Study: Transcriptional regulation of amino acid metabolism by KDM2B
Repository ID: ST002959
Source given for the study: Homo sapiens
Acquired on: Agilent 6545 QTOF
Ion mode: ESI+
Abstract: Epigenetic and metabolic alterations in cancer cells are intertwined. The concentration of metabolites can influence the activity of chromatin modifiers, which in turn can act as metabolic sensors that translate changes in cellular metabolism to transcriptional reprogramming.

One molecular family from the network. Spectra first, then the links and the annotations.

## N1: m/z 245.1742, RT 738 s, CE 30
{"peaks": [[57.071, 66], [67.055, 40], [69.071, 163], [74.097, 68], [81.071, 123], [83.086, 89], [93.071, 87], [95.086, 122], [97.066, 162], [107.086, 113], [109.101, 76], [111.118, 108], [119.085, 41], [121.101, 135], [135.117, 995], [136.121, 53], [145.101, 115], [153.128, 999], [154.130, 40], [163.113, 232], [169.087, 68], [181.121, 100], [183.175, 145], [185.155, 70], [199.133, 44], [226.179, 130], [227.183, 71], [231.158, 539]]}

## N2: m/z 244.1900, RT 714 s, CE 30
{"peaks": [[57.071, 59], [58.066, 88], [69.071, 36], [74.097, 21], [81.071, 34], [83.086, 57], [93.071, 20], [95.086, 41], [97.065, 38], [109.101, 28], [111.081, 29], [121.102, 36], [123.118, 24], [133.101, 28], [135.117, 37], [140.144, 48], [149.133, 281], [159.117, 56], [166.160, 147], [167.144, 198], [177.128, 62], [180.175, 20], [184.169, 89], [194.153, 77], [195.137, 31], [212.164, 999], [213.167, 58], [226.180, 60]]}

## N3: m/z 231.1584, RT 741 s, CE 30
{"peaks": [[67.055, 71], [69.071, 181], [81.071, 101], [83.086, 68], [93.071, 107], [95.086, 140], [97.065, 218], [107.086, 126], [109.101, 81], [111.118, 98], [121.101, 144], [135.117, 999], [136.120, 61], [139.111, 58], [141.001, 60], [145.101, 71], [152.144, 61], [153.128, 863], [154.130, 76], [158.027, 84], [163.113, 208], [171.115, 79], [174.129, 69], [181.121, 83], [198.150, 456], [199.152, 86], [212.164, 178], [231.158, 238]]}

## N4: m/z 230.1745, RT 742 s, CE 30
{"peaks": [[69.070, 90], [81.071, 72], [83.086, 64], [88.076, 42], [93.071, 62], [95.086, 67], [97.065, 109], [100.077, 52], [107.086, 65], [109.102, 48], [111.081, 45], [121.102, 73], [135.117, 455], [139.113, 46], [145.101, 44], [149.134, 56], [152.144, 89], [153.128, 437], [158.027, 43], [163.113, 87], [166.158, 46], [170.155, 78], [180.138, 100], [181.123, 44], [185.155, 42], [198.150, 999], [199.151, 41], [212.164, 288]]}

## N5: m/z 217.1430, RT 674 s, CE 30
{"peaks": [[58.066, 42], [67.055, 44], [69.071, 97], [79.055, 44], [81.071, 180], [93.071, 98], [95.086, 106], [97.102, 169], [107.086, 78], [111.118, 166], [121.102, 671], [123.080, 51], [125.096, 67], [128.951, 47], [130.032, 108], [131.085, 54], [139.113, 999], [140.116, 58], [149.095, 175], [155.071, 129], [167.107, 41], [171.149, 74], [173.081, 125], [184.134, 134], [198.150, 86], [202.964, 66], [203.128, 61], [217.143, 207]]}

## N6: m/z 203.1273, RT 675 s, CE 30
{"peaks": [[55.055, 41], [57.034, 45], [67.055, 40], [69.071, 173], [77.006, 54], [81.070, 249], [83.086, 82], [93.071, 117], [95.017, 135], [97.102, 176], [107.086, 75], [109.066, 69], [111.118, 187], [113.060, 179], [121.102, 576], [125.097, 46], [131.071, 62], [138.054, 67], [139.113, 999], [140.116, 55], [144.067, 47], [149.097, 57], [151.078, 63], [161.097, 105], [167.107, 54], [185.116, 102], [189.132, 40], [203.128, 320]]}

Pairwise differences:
N3 = N5 +CH2 (14.015)
N5 = N6 +CH2 (14.016)
N3 = N4 +O -HN (0.984)
N1 = N3 +CH2 (14.016)
N2 = N4 +CH2 (14.016)

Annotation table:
N5: Main product ions: 139.113 C9H15O+, 121.102 C9H13+, 97.102 C7H13+, 81.071 C6H9+. [M+H]+ of C11H20O4. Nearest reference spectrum 10-Methoxy-10-oxodecanoic acid, C(CCCCCCC(=O)OC)CC(=O)O; the fit is partial, so an isomer is as likely.
N3: The ion is C12H23O4+.
N6: Fragment formulas: 139.113 C9H15O+, 121.102 C9H13+. Likely formula C10H18O4 ([M+H]+, ion C10H19O4+). (p = 0.96)
N4: Likely formula C12H23NO3 ([M+H]+, ion C12H24NO3+). Likely class: Fatty Acyls.
N1: Likely formula C13H24O4 ([M+H]+, ion C13H25O4+). Likely class: Fatty Acyls.
N2: Fragment formulas: 212.164 C12H22NO2+, 167.144 C11H19O+, 149.133 C11H17+. Likely formula C13H25NO3 ([M+H]+, ion C13H26NO3+). Likely class: Fatty Acyls. (p = 0.98)
